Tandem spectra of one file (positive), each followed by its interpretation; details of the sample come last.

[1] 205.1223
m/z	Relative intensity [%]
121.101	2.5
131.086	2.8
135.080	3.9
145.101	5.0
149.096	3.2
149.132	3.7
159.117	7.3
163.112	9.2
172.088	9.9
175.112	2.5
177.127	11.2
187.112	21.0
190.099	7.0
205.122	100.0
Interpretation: Ion formula C13H17O2+; adduct and structure open. Observed at 9.2 min.
Peaks: 121.101 = C9H13+; 131.086 = C10H11+; 135.080 = C9H11O+; 145.101 = C11H13+; 149.096 = C10H13O+; 149.132 = C11H17+; 159.117 = C12H15+; 163.112 = C11H15O+; 172.088 = C12H12O+•; 175.112 = C12H15O+; 177.127 = C12H17O+; 187.112 = C13H15O+; 190.099 = C12H14O2+•; 205.122 = C13H17O2+ precursor

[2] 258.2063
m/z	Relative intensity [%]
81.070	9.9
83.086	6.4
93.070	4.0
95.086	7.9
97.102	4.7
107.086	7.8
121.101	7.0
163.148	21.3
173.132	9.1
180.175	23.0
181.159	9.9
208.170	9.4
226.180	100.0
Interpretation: Likely formula C14H27NO3 ([M+H]+, ion C14H28NO3+). Class: Fatty Acyls. Observed at 9.1 min.
Possible structures for C14H27NO3 [M+H]+ (probability): COC(=O)CCCCCCCCCCCC(N)=O (in silico): 9%; 14-amino-14-oxotetradecanoic acid, NC(=O)CCCCCCCCCCCCC(=O)O (in silico): 3%; something else: 88%
Peaks: 81.070 = C6H9+; 83.086 = C6H11+; 93.070 = C7H9+; 95.086 = C7H11+; 97.102 = C7H13+; 107.086 = C8H11+; 121.101 = C9H13+; 163.148 = C12H19+; 173.132 = C13H17+; 180.175 = C12H22N+; 181.159 = C12H21O+; 208.170 = C13H22NO+; 226.180 = C13H24NO2+

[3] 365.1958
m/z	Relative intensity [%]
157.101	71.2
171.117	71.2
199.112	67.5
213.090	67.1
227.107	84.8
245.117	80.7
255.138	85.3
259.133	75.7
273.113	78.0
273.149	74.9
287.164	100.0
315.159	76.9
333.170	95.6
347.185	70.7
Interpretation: Ion formula C20H29O6+; adduct and structure open. Observed at 8.8 min.
Peaks: 157.101 = C12H13+; 171.117 = C13H15+; 199.112 = C14H15O+; 245.117 = C15H17O3+; 255.138 = C17H19O2+; 259.133 = C16H19O3+; 273.149 = C17H21O3+; 287.164 = C18H23O3+; 315.159 = C19H23O4+; 333.170 = C19H25O5+; 347.185 = C20H27O5+

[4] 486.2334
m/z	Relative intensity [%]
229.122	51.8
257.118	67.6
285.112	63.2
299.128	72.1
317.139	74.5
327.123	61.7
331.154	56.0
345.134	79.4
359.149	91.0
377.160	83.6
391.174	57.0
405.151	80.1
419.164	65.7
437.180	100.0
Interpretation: Likely formula C23H32O10 ([M+NH4]+, ion C23H36NO10+). Observed at 8.9 min.
Peaks: 229.122 = C15H17O2+; 257.118 = C16H17O3+; 359.149 = C20H23O6+; 377.160 = C20H25O7+; 437.180 = C22H29O9+

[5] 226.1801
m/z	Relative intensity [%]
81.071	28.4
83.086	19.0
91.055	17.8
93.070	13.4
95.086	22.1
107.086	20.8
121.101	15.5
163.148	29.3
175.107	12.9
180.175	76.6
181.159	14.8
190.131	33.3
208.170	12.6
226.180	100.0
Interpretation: Ion formula C13H24NO2+; adduct and structure open. Observed at 9.1 min.
Possible structures (probability): 13-amino-13-oxotridecanoic acid, NC(=O)CCCCCCCCCCCC(=O)O as [M+H-H2O]+ (in silico): 9%; azacyclotetradecane-2,14-dione, O=C1CCCCCCCCCCCC(=O)N1 as [M+H]+: 3%; 12-(methylamino)-12-oxododecanoic acid, CNC(=O)CCCCCCCCCCC(=O)O as [M+H-H2O]+: 3%; something else: 85%
Peaks: 81.071 = C6H9+; 83.086 = C6H11+; 91.055 = C7H7+; 93.070 = C7H9+; 95.086 = C7H11+; 107.086 = C8H11+; 121.101 = C9H13+; 163.148 = C12H19+; 180.175 = C12H22N+; 181.159 = C12H21O+; 208.170 = C13H22NO+; 226.180 = C13H24NO2+ precursor

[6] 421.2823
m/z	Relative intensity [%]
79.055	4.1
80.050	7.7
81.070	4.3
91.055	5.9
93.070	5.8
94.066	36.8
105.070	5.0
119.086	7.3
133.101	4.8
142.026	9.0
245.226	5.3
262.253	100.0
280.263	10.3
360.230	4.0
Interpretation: Likely formula C20H41N2O5P ([M+H]+, ion C20H42N2O5P+). Observed at 8.7 min.
Possible structures for C20H41N2O5P [M+H]+ (probability): CCCCCCCCCC=CCCC=CC(O)C(N)COP(=O)(O)OCCN (in silico): 16%; something else: 84%
Peaks: 79.055 = C6H7+; 80.050 = C5H6N+; 81.070 = C6H9+; 91.055 = C7H7+; 93.070 = C7H9+; 94.066 = C6H8N+; 105.070 = C8H9+; 119.086 = C9H11+; 133.101 = C10H13+; 142.026 = C2H9NO4P+; 245.226 = C18H29+; 262.253 = C18H32N+; 280.263 = C18H34NO+; 360.230 = C18H35NO4P+

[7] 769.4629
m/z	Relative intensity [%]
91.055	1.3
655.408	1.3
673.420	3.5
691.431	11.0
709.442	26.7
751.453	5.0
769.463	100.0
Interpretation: No confident match or formula. Observed at 9.2 min.

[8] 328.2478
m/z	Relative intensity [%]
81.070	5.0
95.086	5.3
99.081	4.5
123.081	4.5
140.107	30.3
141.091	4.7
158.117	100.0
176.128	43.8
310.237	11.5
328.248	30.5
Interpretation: C18H33NO4, [M+H]+: CC(C)CC1NC(=O)CCCCCCCC(C)OC(=O)CC1O or an isomer (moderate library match). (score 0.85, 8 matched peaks). Observed at 8.9 min.
Peaks: 123.081 = C8H11O+; 140.107 = C8H14NO+; 158.117 = C8H16NO2+; 176.128 = C8H18NO3+; 328.248 = C18H34NO4+ precursor

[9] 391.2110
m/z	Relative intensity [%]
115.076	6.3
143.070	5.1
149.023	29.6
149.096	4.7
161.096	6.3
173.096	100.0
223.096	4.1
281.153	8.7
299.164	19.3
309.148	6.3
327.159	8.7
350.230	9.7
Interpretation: Likely formula C22H30O6 ([M+H]+, ion C22H31O6+). Observed at 8.9 min.
Peaks: 115.076 = C6H11O2+; 143.070 = C7H11O3+; 149.023 = C8H5O3+; 149.096 = C10H13O+; 161.096 = C11H13O+; 173.096 = C12H13O+

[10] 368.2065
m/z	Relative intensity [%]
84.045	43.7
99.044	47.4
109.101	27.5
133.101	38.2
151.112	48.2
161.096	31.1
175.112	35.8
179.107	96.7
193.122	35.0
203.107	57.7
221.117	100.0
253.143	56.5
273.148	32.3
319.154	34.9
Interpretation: Ion formula C19H30NO6+; adduct and structure open. Observed at 9.1 min.
Peaks: 99.044 = C5H7O2+; 109.101 = C8H13+; 133.101 = C10H13+; 151.112 = C10H15O+; 161.096 = C11H13O+; 175.112 = C12H15O+; 179.107 = C11H15O2+; 193.122 = C12H17O2+; 203.107 = C13H15O2+; 221.117 = C13H17O3+; 253.143 = C14H21O4+; 273.148 = C17H21O3+; 319.154 = C18H23O5+

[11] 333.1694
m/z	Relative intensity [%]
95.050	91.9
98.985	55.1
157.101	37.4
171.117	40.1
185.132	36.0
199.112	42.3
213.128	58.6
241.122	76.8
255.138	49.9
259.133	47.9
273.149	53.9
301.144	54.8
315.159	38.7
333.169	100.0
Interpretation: Ion formula C19H25O5+; adduct and structure open. Observed at 9.3 min.
Peaks: 95.050 = C6H7O+; 157.101 = C12H13+; 171.117 = C13H15+; 185.132 = C14H17+; 199.112 = C14H15O+; 213.128 = C15H17O+; 241.122 = C16H17O2+; 255.138 = C17H19O2+; 259.133 = C16H19O3+; 273.149 = C17H21O3+; 301.144 = C18H21O4+; 315.159 = C19H23O4+; 333.169 = C19H25O5+ precursor

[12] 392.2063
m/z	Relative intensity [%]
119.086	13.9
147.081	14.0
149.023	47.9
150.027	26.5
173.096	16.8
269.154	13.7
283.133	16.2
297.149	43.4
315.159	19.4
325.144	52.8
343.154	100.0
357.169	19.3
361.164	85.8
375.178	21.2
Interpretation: Likely formula C21H26O6 ([M+NH4]+, ion C21H30NO6+). Observed at 9.2 min.
Peaks: 119.086 = C9H11+; 147.081 = C10H11O+; 149.023 = C8H5O3+; 173.096 = C12H13O+; 269.154 = C18H21O2+; 283.133 = C18H19O3+; 297.149 = C19H21O3+; 315.159 = C19H23O4+; 325.144 = C20H21O4+; 343.154 = C20H23O5+

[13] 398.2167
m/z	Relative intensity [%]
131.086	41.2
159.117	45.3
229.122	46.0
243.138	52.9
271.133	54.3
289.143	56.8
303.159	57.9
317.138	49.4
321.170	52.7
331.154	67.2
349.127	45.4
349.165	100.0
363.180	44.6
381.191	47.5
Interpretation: Likely formula C20H28O7 ([M+NH4]+, ion C20H32NO7+). Observed at 9.0 min.
Peaks: 131.086 = C10H11+; 159.117 = C12H15+; 271.133 = C17H19O3+; 289.143 = C17H21O4+; 303.159 = C18H23O4+; 317.138 = C18H21O5+; 321.170 = C18H25O5+; 331.154 = C19H23O5+; 349.165 = C19H25O6+; 363.180 = C20H27O6+; 381.191 = C20H29O7+

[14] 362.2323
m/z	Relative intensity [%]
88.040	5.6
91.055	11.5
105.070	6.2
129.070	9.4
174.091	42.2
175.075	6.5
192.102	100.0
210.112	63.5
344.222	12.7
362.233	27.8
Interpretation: Likely formula C21H31NO4 ([M+H]+, ion C21H32NO4+). Observed at 9.2 min.
Peaks: 88.040 = C3H6NO2+; 91.055 = C7H7+; 105.070 = C8H9+; 129.070 = C10H9+; 174.091 = C11H12NO+; 175.075 = C11H11O2+; 192.102 = C11H14NO2+; 210.112 = C11H16NO3+; 344.222 = C21H30NO3+; 362.233 = C21H32NO4+ precursor

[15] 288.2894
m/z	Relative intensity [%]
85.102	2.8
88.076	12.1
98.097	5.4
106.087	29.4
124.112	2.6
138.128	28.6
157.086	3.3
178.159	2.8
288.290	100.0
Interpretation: Ion formula C17H38NO2+; adduct and structure open. Observed at 8.9 min.
Peaks: 85.102 = C6H13+; 288.290 = C17H38NO2+ precursor

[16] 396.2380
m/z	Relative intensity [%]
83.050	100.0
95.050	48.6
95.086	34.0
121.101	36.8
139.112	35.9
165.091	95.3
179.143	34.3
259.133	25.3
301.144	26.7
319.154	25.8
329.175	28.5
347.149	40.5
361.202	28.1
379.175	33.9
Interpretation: Ion formula C21H34NO6+; adduct and structure open. Observed at 8.8 min.
Peaks: 83.050 = C5H7O+; 95.050 = C6H7O+; 95.086 = C7H11+; 121.101 = C9H13+; 139.112 = C9H15O+; 165.091 = C10H13O2+; 179.143 = C12H19O+; 301.144 = C18H21O4+; 319.154 = C18H23O5+; 329.175 = C20H25O4+; 361.202 = C21H29O5+

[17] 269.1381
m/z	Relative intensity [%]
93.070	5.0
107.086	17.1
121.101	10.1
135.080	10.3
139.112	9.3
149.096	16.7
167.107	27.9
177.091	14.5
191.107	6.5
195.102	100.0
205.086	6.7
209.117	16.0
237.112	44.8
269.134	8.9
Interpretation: Likely formula C14H20O5 ([M+H]+, ion C14H21O5+). Observed at 9.0 min.
Peaks: 93.070 = C7H9+; 107.086 = C8H11+; 121.101 = C9H13+; 135.080 = C9H11O+; 139.112 = C9H15O+; 149.096 = C10H13O+; 167.107 = C10H15O2+; 177.091 = C11H13O2+; 191.107 = C12H15O2+; 195.102 = C11H15O3+; 205.086 = C12H13O3+; 237.112 = C13H17O4+

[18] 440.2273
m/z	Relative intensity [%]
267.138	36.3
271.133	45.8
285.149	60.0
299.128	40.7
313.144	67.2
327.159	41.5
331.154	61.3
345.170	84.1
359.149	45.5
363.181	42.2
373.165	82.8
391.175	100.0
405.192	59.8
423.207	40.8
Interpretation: Likely formula C22H30O8 ([M+NH4]+, ion C22H34NO8+). Observed at 8.6 min.
Peaks: 313.144 = C19H21O4+; 327.159 = C20H23O4+; 331.154 = C19H23O5+; 345.170 = C20H25O5+; 359.149 = C20H23O6+; 363.181 = C20H27O6+; 373.165 = C21H25O6+; 391.175 = C21H27O7+; 405.192 = C22H29O7+

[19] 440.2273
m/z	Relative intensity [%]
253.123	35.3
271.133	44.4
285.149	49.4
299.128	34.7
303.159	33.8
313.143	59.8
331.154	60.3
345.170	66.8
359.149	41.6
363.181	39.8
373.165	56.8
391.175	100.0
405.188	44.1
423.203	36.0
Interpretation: Likely formula C22H30O8 ([M+NH4]+, ion C22H34NO8+). Observed at 9.1 min.
Peaks: 303.159 = C18H23O4+; 313.143 = C19H21O4+; 331.154 = C19H23O5+; 345.170 = C20H25O5+; 363.181 = C20H27O6+; 373.165 = C21H25O6+; 391.175 = C21H27O7+; 423.203 = C22H31O8+

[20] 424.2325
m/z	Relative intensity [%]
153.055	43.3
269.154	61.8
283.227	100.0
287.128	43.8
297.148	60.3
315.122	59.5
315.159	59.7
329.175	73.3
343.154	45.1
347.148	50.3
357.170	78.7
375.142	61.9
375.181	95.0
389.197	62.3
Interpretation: Likely formula C22H30O7 ([M+NH4]+, ion C22H34NO7+). Observed at 9.1 min.
Peaks: 153.055 = C8H9O3+; 283.227 = C17H31O3+; 297.148 = C19H21O3+; 315.159 = C19H23O4+; 329.175 = C20H25O4+; 343.154 = C20H23O5+; 357.170 = C21H25O5+; 375.181 = C21H27O6+; 389.197 = C22H29O6+

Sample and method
Source given for the study: environmental samples
MS platform: Q Exactive
Study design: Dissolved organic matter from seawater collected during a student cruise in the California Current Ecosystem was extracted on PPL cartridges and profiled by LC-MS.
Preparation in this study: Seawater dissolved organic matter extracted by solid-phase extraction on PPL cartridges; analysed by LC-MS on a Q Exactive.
Extract: solid-phase extraction, PPL cartridge
Material: seawater dissolved organic matter
Setting: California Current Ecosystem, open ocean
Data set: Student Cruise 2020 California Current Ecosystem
Keywords: DOM, Ocean, CCE
